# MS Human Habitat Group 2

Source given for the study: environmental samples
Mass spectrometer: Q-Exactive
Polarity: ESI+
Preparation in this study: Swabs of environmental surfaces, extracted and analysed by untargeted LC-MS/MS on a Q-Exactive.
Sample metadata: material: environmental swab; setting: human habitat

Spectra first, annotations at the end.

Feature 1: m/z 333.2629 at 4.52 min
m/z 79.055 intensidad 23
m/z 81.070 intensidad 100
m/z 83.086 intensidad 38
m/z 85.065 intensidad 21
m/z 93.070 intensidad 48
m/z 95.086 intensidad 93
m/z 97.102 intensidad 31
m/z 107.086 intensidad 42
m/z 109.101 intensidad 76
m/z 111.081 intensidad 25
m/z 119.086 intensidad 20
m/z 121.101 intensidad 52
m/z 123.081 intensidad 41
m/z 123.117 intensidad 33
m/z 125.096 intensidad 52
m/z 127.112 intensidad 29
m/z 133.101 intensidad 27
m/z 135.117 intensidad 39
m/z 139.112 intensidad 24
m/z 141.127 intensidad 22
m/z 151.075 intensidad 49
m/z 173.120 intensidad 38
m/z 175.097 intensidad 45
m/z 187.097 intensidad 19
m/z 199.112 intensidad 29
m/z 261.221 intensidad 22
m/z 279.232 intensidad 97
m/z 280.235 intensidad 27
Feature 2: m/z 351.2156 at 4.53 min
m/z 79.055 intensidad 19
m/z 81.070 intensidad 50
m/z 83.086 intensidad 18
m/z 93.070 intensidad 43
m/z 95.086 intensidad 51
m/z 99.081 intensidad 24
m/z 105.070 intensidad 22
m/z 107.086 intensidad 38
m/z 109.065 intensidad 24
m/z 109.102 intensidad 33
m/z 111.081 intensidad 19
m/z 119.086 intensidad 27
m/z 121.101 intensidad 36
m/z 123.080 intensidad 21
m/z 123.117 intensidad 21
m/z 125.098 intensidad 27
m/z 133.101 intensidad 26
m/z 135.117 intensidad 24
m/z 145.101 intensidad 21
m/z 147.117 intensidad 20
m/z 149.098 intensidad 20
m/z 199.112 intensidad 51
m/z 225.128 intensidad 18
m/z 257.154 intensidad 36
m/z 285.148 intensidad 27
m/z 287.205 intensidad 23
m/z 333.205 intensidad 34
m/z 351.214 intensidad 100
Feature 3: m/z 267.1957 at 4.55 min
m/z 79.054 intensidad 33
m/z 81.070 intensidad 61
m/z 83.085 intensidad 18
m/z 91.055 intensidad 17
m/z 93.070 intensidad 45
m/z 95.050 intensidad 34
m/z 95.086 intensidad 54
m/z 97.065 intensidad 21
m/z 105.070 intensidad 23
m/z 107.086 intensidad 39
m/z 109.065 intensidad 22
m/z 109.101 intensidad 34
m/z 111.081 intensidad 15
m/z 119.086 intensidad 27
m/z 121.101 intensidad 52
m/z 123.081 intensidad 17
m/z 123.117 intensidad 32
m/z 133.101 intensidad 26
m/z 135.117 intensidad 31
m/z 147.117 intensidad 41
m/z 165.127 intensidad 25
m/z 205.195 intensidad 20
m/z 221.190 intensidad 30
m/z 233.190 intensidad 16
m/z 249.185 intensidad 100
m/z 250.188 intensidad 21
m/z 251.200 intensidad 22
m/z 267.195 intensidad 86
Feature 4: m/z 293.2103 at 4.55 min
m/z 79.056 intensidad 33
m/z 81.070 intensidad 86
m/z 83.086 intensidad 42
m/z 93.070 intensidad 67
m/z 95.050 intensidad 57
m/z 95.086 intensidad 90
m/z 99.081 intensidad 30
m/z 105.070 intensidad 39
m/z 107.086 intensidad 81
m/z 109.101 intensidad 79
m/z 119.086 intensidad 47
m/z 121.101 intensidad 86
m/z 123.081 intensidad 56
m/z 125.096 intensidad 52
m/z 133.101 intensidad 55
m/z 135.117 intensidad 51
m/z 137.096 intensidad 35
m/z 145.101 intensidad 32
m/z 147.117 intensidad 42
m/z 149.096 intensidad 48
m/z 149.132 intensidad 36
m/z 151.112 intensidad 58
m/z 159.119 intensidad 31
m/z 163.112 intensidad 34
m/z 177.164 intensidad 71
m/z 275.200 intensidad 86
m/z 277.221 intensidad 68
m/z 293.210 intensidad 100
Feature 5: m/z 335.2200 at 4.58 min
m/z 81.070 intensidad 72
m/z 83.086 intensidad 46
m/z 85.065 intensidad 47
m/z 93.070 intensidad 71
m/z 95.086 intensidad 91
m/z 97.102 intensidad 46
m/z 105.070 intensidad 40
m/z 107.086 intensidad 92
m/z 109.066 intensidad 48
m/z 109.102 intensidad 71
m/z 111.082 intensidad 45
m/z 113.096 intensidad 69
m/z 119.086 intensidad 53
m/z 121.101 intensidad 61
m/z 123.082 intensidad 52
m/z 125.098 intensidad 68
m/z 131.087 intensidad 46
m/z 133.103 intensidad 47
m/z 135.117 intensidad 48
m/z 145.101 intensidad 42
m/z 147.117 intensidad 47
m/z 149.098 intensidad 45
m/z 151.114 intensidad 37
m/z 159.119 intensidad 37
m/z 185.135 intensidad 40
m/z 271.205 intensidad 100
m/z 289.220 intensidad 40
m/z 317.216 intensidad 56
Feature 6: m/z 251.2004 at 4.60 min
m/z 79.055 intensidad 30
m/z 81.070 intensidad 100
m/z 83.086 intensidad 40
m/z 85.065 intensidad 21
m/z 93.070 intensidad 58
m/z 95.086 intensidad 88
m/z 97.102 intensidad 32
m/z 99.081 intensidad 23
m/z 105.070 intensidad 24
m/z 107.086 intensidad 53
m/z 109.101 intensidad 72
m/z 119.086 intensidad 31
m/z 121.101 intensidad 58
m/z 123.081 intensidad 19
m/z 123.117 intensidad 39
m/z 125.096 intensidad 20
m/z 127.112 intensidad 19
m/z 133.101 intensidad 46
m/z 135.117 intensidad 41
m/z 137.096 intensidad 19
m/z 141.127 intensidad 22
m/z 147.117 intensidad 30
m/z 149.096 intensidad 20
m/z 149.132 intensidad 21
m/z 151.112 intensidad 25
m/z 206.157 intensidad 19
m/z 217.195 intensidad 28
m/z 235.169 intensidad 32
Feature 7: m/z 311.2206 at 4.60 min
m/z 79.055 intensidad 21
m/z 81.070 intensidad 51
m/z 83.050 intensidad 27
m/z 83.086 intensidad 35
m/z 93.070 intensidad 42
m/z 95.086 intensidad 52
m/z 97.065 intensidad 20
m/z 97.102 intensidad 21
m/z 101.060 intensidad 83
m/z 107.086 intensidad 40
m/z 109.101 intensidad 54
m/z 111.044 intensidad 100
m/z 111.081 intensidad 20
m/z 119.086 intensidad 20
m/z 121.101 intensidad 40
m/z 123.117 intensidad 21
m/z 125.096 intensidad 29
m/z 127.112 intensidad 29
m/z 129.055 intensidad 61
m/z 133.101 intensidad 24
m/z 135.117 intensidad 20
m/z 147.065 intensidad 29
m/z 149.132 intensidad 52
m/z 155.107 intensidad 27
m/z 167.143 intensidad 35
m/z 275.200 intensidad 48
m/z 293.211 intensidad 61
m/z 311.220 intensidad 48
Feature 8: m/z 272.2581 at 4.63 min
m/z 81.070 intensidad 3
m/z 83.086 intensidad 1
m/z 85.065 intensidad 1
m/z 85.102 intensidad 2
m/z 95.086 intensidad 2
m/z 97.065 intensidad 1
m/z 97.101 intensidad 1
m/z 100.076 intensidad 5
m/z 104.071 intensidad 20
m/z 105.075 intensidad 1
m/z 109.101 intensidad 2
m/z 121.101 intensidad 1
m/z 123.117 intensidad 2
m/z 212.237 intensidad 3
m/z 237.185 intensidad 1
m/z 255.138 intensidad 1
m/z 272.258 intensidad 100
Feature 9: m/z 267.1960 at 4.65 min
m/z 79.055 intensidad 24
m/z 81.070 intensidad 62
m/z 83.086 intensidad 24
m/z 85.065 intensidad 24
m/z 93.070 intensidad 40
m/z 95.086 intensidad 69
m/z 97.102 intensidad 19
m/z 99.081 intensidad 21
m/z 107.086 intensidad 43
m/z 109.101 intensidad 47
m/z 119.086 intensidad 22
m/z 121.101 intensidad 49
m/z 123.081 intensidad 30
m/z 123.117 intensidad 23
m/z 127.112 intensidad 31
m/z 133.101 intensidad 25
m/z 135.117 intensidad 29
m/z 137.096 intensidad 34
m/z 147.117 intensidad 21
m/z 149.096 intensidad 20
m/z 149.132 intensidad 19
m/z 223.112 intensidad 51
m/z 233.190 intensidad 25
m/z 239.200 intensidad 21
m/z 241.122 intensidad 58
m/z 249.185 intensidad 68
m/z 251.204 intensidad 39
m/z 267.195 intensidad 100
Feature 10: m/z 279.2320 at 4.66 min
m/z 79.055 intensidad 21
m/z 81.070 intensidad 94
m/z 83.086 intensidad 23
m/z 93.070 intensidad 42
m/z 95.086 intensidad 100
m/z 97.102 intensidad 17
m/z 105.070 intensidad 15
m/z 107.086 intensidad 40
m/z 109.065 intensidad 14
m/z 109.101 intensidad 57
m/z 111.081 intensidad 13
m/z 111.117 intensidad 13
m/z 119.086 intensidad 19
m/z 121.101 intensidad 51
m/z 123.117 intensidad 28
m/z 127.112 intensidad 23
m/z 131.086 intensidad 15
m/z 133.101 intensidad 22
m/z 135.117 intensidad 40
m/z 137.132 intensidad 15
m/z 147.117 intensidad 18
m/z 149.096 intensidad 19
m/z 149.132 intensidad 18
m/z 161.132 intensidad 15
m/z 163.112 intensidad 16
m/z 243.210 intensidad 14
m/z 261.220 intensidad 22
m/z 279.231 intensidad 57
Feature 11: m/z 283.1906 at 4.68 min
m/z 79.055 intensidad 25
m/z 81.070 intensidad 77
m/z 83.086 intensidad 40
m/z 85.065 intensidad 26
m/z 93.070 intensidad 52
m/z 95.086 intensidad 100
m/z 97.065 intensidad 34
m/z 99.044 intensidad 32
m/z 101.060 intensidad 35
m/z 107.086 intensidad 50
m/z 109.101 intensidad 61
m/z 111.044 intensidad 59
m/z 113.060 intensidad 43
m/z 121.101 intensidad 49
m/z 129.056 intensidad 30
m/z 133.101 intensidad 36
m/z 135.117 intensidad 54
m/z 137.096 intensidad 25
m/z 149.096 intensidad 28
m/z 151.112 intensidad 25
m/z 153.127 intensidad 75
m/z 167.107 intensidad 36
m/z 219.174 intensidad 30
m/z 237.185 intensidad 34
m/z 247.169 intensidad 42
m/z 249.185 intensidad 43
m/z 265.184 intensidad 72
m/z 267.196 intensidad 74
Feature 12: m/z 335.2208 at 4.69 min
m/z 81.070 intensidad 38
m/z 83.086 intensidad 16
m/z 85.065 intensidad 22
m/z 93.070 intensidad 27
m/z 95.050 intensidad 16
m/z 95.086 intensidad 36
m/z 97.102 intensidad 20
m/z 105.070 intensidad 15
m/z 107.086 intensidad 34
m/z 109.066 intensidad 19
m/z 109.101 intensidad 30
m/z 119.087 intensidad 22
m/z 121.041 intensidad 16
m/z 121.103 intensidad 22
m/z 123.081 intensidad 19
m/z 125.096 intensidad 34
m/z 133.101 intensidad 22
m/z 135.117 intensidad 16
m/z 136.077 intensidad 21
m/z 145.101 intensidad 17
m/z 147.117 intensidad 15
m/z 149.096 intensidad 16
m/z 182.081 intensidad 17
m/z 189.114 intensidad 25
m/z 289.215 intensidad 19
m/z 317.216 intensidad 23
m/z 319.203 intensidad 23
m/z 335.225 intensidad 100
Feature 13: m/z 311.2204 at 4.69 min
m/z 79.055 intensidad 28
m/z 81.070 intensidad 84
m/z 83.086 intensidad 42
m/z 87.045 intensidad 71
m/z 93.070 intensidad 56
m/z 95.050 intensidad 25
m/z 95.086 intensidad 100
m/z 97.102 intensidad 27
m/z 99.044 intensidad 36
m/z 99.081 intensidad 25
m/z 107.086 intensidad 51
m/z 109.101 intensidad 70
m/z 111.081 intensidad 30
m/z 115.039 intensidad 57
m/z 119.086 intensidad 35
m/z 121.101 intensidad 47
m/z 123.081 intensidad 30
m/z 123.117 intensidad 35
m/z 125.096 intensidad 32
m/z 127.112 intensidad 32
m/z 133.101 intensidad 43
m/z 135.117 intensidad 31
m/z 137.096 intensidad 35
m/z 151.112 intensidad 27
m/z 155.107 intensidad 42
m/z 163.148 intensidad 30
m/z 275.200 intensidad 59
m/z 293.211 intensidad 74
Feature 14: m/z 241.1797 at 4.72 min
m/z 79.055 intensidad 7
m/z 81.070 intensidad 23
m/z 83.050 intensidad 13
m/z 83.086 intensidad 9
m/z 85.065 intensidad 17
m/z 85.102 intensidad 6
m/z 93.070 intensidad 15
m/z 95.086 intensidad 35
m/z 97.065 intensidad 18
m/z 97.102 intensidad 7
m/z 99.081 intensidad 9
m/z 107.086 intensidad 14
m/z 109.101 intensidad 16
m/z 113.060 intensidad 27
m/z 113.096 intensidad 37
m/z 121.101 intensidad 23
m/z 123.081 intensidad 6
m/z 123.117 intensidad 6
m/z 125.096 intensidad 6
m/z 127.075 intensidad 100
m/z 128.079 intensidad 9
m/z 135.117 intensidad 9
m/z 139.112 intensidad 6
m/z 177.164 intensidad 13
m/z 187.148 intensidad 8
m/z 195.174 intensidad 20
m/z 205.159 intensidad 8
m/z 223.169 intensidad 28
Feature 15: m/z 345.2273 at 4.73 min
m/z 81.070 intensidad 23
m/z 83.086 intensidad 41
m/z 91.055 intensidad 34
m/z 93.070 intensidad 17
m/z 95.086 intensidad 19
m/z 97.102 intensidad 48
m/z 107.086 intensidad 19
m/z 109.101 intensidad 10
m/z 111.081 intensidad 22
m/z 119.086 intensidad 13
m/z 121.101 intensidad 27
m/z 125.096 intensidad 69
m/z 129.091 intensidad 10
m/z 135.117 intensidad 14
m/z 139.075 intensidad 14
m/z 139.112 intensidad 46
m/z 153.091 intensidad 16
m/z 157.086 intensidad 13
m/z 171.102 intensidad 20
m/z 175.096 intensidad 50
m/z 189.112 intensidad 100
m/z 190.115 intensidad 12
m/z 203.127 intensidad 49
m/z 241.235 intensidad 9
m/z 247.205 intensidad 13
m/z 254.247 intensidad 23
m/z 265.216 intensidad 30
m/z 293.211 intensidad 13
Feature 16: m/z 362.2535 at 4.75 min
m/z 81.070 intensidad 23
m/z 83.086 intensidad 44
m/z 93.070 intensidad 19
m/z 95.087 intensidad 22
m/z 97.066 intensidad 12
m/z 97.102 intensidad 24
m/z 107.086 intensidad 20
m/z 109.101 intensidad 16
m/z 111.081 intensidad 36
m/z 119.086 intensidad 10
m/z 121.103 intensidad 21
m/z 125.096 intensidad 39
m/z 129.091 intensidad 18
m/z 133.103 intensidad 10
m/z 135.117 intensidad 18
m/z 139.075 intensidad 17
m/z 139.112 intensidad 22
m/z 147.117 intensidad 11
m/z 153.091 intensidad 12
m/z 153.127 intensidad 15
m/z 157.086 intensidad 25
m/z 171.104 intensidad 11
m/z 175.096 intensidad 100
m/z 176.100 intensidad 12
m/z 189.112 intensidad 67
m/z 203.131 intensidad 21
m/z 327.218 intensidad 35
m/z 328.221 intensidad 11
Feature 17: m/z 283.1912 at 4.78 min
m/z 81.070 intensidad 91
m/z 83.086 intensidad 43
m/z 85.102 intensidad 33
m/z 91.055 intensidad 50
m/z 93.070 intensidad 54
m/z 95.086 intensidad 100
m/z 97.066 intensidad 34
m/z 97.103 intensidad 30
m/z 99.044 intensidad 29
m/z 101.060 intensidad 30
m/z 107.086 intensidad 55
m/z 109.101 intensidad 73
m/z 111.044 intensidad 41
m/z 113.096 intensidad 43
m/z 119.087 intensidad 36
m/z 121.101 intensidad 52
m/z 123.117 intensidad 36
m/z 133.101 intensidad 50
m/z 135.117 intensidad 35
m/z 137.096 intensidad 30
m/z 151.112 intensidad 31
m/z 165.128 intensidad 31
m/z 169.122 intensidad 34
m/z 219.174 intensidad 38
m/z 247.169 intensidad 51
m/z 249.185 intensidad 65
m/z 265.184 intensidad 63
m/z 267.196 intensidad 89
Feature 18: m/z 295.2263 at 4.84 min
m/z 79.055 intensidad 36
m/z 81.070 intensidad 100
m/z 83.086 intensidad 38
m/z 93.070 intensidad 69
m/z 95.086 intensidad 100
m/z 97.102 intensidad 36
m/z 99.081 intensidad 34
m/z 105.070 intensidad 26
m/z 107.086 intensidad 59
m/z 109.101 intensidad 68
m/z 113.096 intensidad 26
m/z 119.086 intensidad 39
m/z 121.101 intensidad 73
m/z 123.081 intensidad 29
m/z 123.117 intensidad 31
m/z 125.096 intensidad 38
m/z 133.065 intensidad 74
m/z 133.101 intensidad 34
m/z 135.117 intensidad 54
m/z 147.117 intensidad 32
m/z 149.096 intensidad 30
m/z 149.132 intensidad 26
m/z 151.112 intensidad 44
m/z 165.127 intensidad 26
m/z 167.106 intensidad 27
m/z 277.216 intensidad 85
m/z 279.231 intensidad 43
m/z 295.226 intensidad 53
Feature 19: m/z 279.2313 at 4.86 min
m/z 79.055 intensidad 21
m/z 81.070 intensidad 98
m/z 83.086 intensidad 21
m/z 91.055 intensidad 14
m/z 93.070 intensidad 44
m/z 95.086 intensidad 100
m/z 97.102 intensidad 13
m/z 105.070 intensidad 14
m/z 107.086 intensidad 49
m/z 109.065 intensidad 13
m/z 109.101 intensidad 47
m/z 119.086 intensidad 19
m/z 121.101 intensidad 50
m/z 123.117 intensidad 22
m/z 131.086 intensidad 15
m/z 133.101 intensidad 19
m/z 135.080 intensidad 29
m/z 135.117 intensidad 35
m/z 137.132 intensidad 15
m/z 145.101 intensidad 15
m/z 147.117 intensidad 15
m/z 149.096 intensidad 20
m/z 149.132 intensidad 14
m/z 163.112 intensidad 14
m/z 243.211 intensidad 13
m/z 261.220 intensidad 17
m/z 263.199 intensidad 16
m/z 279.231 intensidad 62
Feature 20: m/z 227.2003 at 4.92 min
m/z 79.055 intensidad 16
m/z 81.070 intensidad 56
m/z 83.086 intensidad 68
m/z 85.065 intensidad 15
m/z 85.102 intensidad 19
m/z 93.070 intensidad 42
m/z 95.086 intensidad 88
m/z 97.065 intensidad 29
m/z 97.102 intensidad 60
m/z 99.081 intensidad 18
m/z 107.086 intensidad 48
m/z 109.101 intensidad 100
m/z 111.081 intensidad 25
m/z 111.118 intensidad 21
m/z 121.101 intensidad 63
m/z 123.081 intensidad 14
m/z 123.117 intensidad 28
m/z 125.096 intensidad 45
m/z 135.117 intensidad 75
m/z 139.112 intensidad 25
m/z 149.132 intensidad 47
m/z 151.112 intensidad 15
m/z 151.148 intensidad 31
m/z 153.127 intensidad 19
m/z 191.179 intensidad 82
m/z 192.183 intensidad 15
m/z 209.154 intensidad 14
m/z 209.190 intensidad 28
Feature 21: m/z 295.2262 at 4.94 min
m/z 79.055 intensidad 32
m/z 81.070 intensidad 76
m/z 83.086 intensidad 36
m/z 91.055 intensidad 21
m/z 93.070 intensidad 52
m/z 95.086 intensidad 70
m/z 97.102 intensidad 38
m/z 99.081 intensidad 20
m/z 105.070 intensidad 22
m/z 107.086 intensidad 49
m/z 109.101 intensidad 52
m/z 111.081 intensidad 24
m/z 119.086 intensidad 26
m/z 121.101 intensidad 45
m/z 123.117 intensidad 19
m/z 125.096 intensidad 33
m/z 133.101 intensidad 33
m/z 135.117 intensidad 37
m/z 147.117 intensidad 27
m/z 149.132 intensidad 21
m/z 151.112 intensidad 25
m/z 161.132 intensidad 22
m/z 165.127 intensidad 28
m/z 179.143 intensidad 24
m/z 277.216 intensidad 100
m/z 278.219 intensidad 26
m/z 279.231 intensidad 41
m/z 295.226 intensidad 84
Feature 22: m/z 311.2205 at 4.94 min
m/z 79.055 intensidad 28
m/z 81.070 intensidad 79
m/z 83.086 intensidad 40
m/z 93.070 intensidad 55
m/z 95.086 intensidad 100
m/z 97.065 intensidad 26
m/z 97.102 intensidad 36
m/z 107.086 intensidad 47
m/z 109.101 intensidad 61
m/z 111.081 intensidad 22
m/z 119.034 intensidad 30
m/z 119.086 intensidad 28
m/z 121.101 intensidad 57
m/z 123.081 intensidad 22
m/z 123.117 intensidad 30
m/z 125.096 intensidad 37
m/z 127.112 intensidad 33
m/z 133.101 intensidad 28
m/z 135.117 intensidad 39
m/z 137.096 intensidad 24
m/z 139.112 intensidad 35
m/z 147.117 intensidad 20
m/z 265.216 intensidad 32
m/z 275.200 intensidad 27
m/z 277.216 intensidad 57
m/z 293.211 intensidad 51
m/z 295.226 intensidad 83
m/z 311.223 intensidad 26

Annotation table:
1 (333.2629): Ion formula C18H37O5+; adduct and structure open. Class: Fatty Acyls.
Assigned peaks: 79.055 C6H7+ | 81.070 C6H9+ | 83.086 C6H11+ | 85.065 C5H9O+ | 93.070 C7H9+ | 95.086 C7H11+ | 97.102 C7H13+ | 107.086 C8H11+ | 109.101 C8H13+ | 111.081 C7H11O+ | 119.086 C9H11+ | 121.101 C9H13+ | 123.117 C9H15+ | 127.112 C8H15O+ | 133.101 C10H13+ | 135.117 C10H15+ | 139.112 C9H15O+ | 141.127 C9H17O+ | 151.075 C9H11O2+ | 175.097 C8H15O4+ | 261.221 C18H29O+ | 279.232 C18H31O2+
2 (351.2156): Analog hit: FA 18:2;O3 | [M+H-2H2O]+ | delta +58.0055 | +C2H2O2. That gives C20H31O5+. The scaffold is a hypothesis.
Assigned peaks: 79.055 C6H7+ | 81.070 C6H9+ | 83.086 C6H11+ | 93.070 C7H9+ | 95.086 C7H11+ | 105.070 C8H9+ | 107.086 C8H11+ | 109.065 C7H9O+ | 109.102 C8H13+ | 119.086 C9H11+ | 121.101 C9H13+ | 123.117 C9H15+ | 133.101 C10H13+ | 135.117 C10H15+ | 145.101 C11H13+ | 147.117 C11H15+ | 333.205 C20H29O4+ | 351.214 precursor
3 (267.1957): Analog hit: b-Caryophyllene oxide | C=C1CCC2OC2(C)CCC2C1CC2(C)C | [M+H]+ | delta +46.0055 | +CH2O2. Ion C16H27O3+, neutral C16H26O3. The formula is firmer than the structure.
Assigned peaks: 79.054 C6H7+ | 81.070 C6H9+ | 83.085 C6H11+ | 91.055 C7H7+ | 93.070 C7H9+ | 95.050 C6H7O+ | 95.086 C7H11+ | 97.065 C6H9O+ | 105.070 C8H9+ | 107.086 C8H11+ | 109.065 C7H9O+ | 109.101 C8H13+ | 111.081 C7H11O+ | 119.086 C9H11+ | 121.101 C9H13+ | 123.117 C9H15+ | 133.101 C10H13+ | 135.117 C10H15+ | 147.117 C11H15+ | 165.127 C11H17O+ | 221.190 C15H25O+ | 249.185 C16H25O2+ | 267.195 precursor
4 (293.2103): Ion formula C18H29O3+; adduct and structure open. Class: Fatty Acyls.
Assigned peaks: 81.070 C6H9+ | 83.086 C6H11+ | 93.070 C7H9+ | 95.050 C6H7O+ | 95.086 C7H11+ | 99.081 C6H11O+ | 105.070 C8H9+ | 107.086 C8H11+ | 109.101 C8H13+ | 119.086 C9H11+ | 121.101 C9H13+ | 133.101 C10H13+ | 135.117 C10H15+ | 137.096 C9H13O+ | 145.101 C11H13+ | 147.117 C11H15+ | 149.096 C10H13O+ | 149.132 C11H17+ | 151.112 C10H15O+ | 163.112 C11H15O+ | 177.164 C13H21+ | 275.200 C18H27O2+ | 293.210 precursor
5 (335.2200): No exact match. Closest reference: FA 18:3;O2 ([M+H-H2O]+ 293.2111), shifted by +42.0106 (+C2H2O). Ion formula C20H31O4+. The formula is firmer than the structure.
Assigned peaks: 81.070 C6H9+ | 83.086 C6H11+ | 85.065 C5H9O+ | 93.070 C7H9+ | 95.086 C7H11+ | 97.102 C7H13+ | 105.070 C8H9+ | 107.086 C8H11+ | 109.102 C8H13+ | 119.086 C9H11+ | 121.101 C9H13+ | 135.117 C10H15+ | 145.101 C11H13+ | 147.117 C11H15+
6 (251.2004): Ion formula C16H27O2+; adduct and structure open.
Assigned peaks: 79.055 C6H7+ | 81.070 C6H9+ | 83.086 C6H11+ | 85.065 C5H9O+ | 93.070 C7H9+ | 95.086 C7H11+ | 97.102 C7H13+ | 99.081 C6H11O+ | 105.070 C8H9+ | 107.086 C8H11+ | 109.101 C8H13+ | 119.086 C9H11+ | 121.101 C9H13+ | 123.117 C9H15+ | 127.112 C8H15O+ | 133.101 C10H13+ | 135.117 C10H15+ | 137.096 C9H13O+ | 141.127 C9H17O+ | 147.117 C11H15+ | 149.096 C10H13O+ | 149.132 C11H17+ | 151.112 C10H15O+ | 235.169 C15H23O2+
7 (311.2206): Ion formula C18H31O4+; adduct and structure open.
Assigned peaks: 79.055 C6H7+ | 81.070 C6H9+ | 83.050 C5H7O+ | 83.086 C6H11+ | 93.070 C7H9+ | 95.086 C7H11+ | 97.065 C6H9O+ | 97.102 C7H13+ | 101.060 C5H9O2+ | 107.086 C8H11+ | 109.101 C8H13+ | 111.044 C6H7O2+ | 111.081 C7H11O+ | 119.086 C9H11+ | 121.101 C9H13+ | 123.117 C9H15+ | 127.112 C8H15O+ | 129.055 C6H9O3+ | 133.101 C10H13+ | 135.117 C10H15+ | 147.065 C6H11O4+ | 149.132 C11H17+ | 155.107 C9H15O2+ | 167.143 C11H19O+ | 275.200 C18H27O2+ | 293.211 C18H29O3+ | 311.220 precursor
8 (272.2581): Ion formula C16H34NO2+; adduct and structure open.
Assigned peaks: 81.070 C6H9+ | 83.086 C6H11+ | 85.065 C5H9O+ | 85.102 C6H13+ | 95.086 C7H11+ | 97.065 C6H9O+ | 97.101 C7H13+ | 100.076 C5H10NO+ | 104.071 C4H10NO2+ | 109.101 C8H13+ | 121.101 C9H13+ | 123.117 C9H15+ | 212.237 C14H30N+ | 272.258 precursor
9 (267.1960): Ion formula C16H27O3+; adduct and structure open.
Assigned peaks: 79.055 C6H7+ | 81.070 C6H9+ | 83.086 C6H11+ | 85.065 C5H9O+ | 93.070 C7H9+ | 95.086 C7H11+ | 97.102 C7H13+ | 99.081 C6H11O+ | 107.086 C8H11+ | 109.101 C8H13+ | 119.086 C9H11+ | 121.101 C9H13+ | 123.117 C9H15+ | 127.112 C8H15O+ | 133.101 C10H13+ | 135.117 C10H15+ | 137.096 C9H13O+ | 147.117 C11H15+ | 149.096 C10H13O+ | 149.132 C11H17+ | 239.200 C15H27O2+ | 249.185 C16H25O2+ | 267.195 precursor
10 (279.2320): Ion formula C18H31O2+; adduct and structure open. Class: Fatty Acyls.
Assigned peaks: 79.055 C6H7+ | 81.070 C6H9+ | 83.086 C6H11+ | 93.070 C7H9+ | 95.086 C7H11+ | 97.102 C7H13+ | 105.070 C8H9+ | 107.086 C8H11+ | 109.065 C7H9O+ | 109.101 C8H13+ | 111.081 C7H11O+ | 111.117 C8H15+ | 119.086 C9H11+ | 121.101 C9H13+ | 123.117 C9H15+ | 127.112 C8H15O+ | 131.086 C10H11+ | 133.101 C10H13+ | 135.117 C10H15+ | 137.132 C10H17+ | 147.117 C11H15+ | 149.096 C10H13O+ | 149.132 C11H17+ | 161.132 C12H17+ | 163.112 C11H15O+ | 243.210 C18H27+ | 261.220 C18H29O+ | 279.231 precursor
11 (283.1906): Ion formula C16H27O4+; adduct and structure open.
Assigned peaks: 79.055 C6H7+ | 81.070 C6H9+ | 83.086 C6H11+ | 85.065 C5H9O+ | 93.070 C7H9+ | 95.086 C7H11+ | 97.065 C6H9O+ | 99.044 C5H7O2+ | 101.060 C5H9O2+ | 107.086 C8H11+ | 109.101 C8H13+ | 111.044 C6H7O2+ | 113.060 C6H9O2+ | 121.101 C9H13+ | 133.101 C10H13+ | 135.117 C10H15+ | 137.096 C9H13O+ | 149.096 C10H13O+ | 151.112 C10H15O+ | 153.127 C10H17O+ | 167.107 C10H15O2+ | 219.174 C15H23O+ | 237.185 C15H25O2+ | 247.169 C16H23O2+
12 (335.2208): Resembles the [M+H-H2O]+ spectrum of FA 18:3;O2 (m/z 293.2111); the precursor differs by +C2H2O. Ion formula C20H31O4+. The scaffold is a hypothesis.
Assigned peaks: 81.070 C6H9+ | 83.086 C6H11+ | 85.065 C5H9O+ | 93.070 C7H9+ | 95.050 C6H7O+ | 95.086 C7H11+ | 97.102 C7H13+ | 105.070 C8H9+ | 107.086 C8H11+ | 109.101 C8H13+ | 133.101 C10H13+ | 135.117 C10H15+ | 145.101 C11H13+ | 147.117 C11H15+ | 149.096 C10H13O+ | 335.225 precursor
13 (311.2204): Ion formula C18H31O4+; adduct and structure open.
Assigned peaks: 79.055 C6H7+ | 81.070 C6H9+ | 83.086 C6H11+ | 87.045 C4H7O2+ | 93.070 C7H9+ | 95.050 C6H7O+ | 95.086 C7H11+ | 97.102 C7H13+ | 99.044 C5H7O2+ | 99.081 C6H11O+ | 107.086 C8H11+ | 109.101 C8H13+ | 111.081 C7H11O+ | 115.039 C5H7O3+ | 119.086 C9H11+ | 121.101 C9H13+ | 123.117 C9H15+ | 127.112 C8H15O+ | 133.101 C10H13+ | 135.117 C10H15+ | 137.096 C9H13O+ | 151.112 C10H15O+ | 155.107 C9H15O2+ | 163.148 C12H19+ | 275.200 C18H27O2+ | 293.211 C18H29O3+
14 (241.1797): Ion formula C14H25O3+; adduct and structure open.
Assigned peaks: 79.055 C6H7+ | 81.070 C6H9+ | 83.050 C5H7O+ | 83.086 C6H11+ | 85.065 C5H9O+ | 85.102 C6H13+ | 93.070 C7H9+ | 95.086 C7H11+ | 97.065 C6H9O+ | 97.102 C7H13+ | 99.081 C6H11O+ | 107.086 C8H11+ | 109.101 C8H13+ | 113.060 C6H9O2+ | 113.096 C7H13O+ | 121.101 C9H13+ | 123.117 C9H15+ | 127.075 C7H11O2+ | 135.117 C10H15+ | 139.112 C9H15O+ | 177.164 C13H21+ | 187.148 C14H19+ | 195.174 C13H23O+ | 205.159 C14H21O+ | 223.169 C14H23O2+
15 (345.2273): C18H33O6+; most likely C18H32O6 as [M+H]+. No structure assigned. Class: Fatty Acyls.
Assigned peaks: 81.070 C6H9+ | 83.086 C6H11+ | 91.055 C7H7+ | 93.070 C7H9+ | 95.086 C7H11+ | 97.102 C7H13+ | 107.086 C8H11+ | 109.101 C8H13+ | 111.081 C7H11O+ | 119.086 C9H11+ | 121.101 C9H13+ | 129.091 C7H13O2+ | 135.117 C10H15+ | 139.075 C8H11O2+ | 139.112 C9H15O+ | 153.091 C9H13O2+ | 157.086 C8H13O3+ | 171.102 C9H15O3+ | 175.096 C8H15O4+ | 189.112 C9H17O4+ | 203.127 C10H19O4+ | 247.205 C17H27O+ | 265.216 C17H29O2+
16 (362.2535): C18H36NO6+; most likely C18H32O6 as [M+NH4]+. No structure assigned.
Assigned peaks: 81.070 C6H9+ | 83.086 C6H11+ | 93.070 C7H9+ | 97.102 C7H13+ | 107.086 C8H11+ | 109.101 C8H13+ | 111.081 C7H11O+ | 119.086 C9H11+ | 129.091 C7H13O2+ | 135.117 C10H15+ | 139.075 C8H11O2+ | 139.112 C9H15O+ | 147.117 C11H15+ | 153.091 C9H13O2+ | 153.127 C10H17O+ | 157.086 C8H13O3+ | 171.104 C12H13N+• | 175.096 C8H15O4+ | 189.112 C9H17O4+ | 327.218 C18H31O5+
17 (283.1912): Ion formula C16H27O4+; adduct and structure open.
Assigned peaks: 81.070 C6H9+ | 83.086 C6H11+ | 85.102 C6H13+ | 91.055 C7H7+ | 93.070 C7H9+ | 95.086 C7H11+ | 99.044 C5H7O2+ | 101.060 C5H9O2+ | 107.086 C8H11+ | 109.101 C8H13+ | 111.044 C6H7O2+ | 113.096 C7H13O+ | 121.101 C9H13+ | 123.117 C9H15+ | 133.101 C10H13+ | 135.117 C10H15+ | 137.096 C9H13O+ | 151.112 C10H15O+ | 165.128 C11H17O+ | 169.122 C10H17O2+ | 219.174 C15H23O+ | 247.169 C16H23O2+
18 (295.2263): Ion formula C18H31O3+; adduct and structure open.
Assigned peaks: 79.055 C6H7+ | 81.070 C6H9+ | 83.086 C6H11+ | 93.070 C7H9+ | 95.086 C7H11+ | 97.102 C7H13+ | 99.081 C6H11O+ | 105.070 C8H9+ | 107.086 C8H11+ | 109.101 C8H13+ | 113.096 C7H13O+ | 119.086 C9H11+ | 121.101 C9H13+ | 123.117 C9H15+ | 133.065 C9H9O+ | 133.101 C10H13+ | 135.117 C10H15+ | 147.117 C11H15+ | 149.096 C10H13O+ | 149.132 C11H17+ | 151.112 C10H15O+ | 165.127 C11H17O+ | 167.106 C10H15O2+ | 277.216 C18H29O2+ | 295.226 precursor
19 (279.2313): Ion formula C18H31O2+; adduct and structure open.
Assigned peaks: 79.055 C6H7+ | 81.070 C6H9+ | 83.086 C6H11+ | 91.055 C7H7+ | 93.070 C7H9+ | 95.086 C7H11+ | 97.102 C7H13+ | 105.070 C8H9+ | 107.086 C8H11+ | 109.065 C7H9O+ | 109.101 C8H13+ | 119.086 C9H11+ | 121.101 C9H13+ | 123.117 C9H15+ | 131.086 C10H11+ | 133.101 C10H13+ | 135.080 C9H11O+ | 135.117 C10H15+ | 137.132 C10H17+ | 145.101 C11H13+ | 147.117 C11H15+ | 149.096 C10H13O+ | 149.132 C11H17+ | 163.112 C11H15O+ | 243.211 C18H27+ | 279.231 precursor
20 (227.2003): Ion formula C14H27O2+; adduct and structure open.
Assigned peaks: 79.055 C6H7+ | 81.070 C6H9+ | 83.086 C6H11+ | 85.065 C5H9O+ | 85.102 C6H13+ | 93.070 C7H9+ | 95.086 C7H11+ | 97.065 C6H9O+ | 97.102 C7H13+ | 99.081 C6H11O+ | 107.086 C8H11+ | 109.101 C8H13+ | 111.081 C7H11O+ | 121.101 C9H13+ | 123.117 C9H15+ | 139.112 C9H15O+ | 149.132 C11H17+ | 151.148 C11H19+ | 153.127 C10H17O+ | 191.179 C14H23+ | 209.190 C14H25O+
21 (295.2262): Ion formula C18H31O3+; adduct and structure open.
Assigned peaks: 79.055 C6H7+ | 81.070 C6H9+ | 83.086 C6H11+ | 91.055 C7H7+ | 93.070 C7H9+ | 95.086 C7H11+ | 97.102 C7H13+ | 99.081 C6H11O+ | 105.070 C8H9+ | 107.086 C8H11+ | 109.101 C8H13+ | 111.081 C7H11O+ | 119.086 C9H11+ | 121.101 C9H13+ | 123.117 C9H15+ | 133.101 C10H13+ | 135.117 C10H15+ | 147.117 C11H15+ | 149.132 C11H17+ | 151.112 C10H15O+ | 161.132 C12H17+ | 165.127 C11H17O+ | 179.143 C12H19O+ | 277.216 C18H29O2+ | 295.226 precursor
22 (311.2205): Tentative composition C18H31O4+.
Assigned peaks: 79.055 C6H7+ | 81.070 C6H9+ | 83.086 C6H11+ | 93.070 C7H9+ | 95.086 C7H11+ | 97.065 C6H9O+ | 97.102 C7H13+ | 107.086 C8H11+ | 109.101 C8H13+ | 111.081 C7H11O+ | 119.034 C4H7O4+ | 119.086 C9H11+ | 121.101 C9H13+ | 123.117 C9H15+ | 127.112 C8H15O+ | 133.101 C10H13+ | 135.117 C10H15+ | 137.096 C9H13O+ | 139.112 C9H15O+ | 147.117 C11H15+ | 265.216 C17H29O2+ | 275.200 C18H27O2+ | 293.211 C18H29O3+ | 311.223 precursor
